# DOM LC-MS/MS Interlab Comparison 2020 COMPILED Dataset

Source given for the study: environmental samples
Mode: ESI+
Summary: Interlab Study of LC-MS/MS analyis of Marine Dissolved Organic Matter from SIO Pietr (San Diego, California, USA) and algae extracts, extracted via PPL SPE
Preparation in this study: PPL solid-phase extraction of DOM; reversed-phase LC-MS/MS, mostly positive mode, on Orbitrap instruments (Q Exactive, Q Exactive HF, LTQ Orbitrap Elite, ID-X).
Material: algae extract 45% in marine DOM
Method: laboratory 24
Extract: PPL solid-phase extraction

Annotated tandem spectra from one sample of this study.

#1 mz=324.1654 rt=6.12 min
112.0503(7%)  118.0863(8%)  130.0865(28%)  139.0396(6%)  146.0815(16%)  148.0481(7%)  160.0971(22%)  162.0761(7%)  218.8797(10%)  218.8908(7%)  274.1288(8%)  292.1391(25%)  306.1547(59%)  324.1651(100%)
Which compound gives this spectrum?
C13H26NO8+; most likely C13H25NO8 as [M+H]+. No structure assigned.

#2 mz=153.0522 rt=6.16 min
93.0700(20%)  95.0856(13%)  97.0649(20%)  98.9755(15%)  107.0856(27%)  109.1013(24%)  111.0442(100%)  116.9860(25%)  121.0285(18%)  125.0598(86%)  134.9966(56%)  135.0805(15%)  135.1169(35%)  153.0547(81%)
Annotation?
Ion formula C8H9O3+; adduct and structure open.

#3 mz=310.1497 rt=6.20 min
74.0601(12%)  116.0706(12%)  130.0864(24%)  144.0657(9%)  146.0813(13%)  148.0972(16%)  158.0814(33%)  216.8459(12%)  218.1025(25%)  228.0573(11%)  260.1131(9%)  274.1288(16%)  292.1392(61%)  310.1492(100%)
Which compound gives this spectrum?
C12H24NO8+; most likely C12H23NO8 as [M+H]+. No structure assigned. Likely class: Organooxygen compounds.

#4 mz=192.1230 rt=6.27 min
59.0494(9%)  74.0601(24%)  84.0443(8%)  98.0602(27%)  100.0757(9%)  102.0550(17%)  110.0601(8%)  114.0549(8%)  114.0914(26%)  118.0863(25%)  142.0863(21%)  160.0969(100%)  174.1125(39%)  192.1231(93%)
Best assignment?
C8H18NO4+; most likely C8H17NO4 as [M+H]+. No structure assigned.

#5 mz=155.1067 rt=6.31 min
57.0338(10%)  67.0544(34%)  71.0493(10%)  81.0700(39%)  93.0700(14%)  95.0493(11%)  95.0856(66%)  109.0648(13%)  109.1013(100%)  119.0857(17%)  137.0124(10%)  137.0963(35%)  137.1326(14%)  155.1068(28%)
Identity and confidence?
Ion formula C9H15O2+; adduct and structure open.

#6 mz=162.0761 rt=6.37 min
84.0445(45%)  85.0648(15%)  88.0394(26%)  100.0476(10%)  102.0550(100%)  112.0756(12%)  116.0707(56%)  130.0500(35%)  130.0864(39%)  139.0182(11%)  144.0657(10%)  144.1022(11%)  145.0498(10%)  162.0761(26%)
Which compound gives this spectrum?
C6H12NO4+; most likely C6H11NO4 as [M+H]+. No structure assigned.

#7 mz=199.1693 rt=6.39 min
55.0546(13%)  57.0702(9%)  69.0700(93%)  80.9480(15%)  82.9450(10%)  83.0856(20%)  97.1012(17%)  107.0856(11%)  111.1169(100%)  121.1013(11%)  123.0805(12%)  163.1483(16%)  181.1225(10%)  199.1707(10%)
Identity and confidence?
C12H23O2+; most likely C12H22O2 as [M+H]+. No structure assigned.

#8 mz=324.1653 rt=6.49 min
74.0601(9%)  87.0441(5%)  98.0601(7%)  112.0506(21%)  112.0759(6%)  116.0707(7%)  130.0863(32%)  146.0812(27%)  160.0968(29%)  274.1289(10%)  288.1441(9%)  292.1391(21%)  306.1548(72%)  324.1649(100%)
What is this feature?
C13H26NO8+; most likely C13H25NO8 as [M+H]+. No structure assigned.
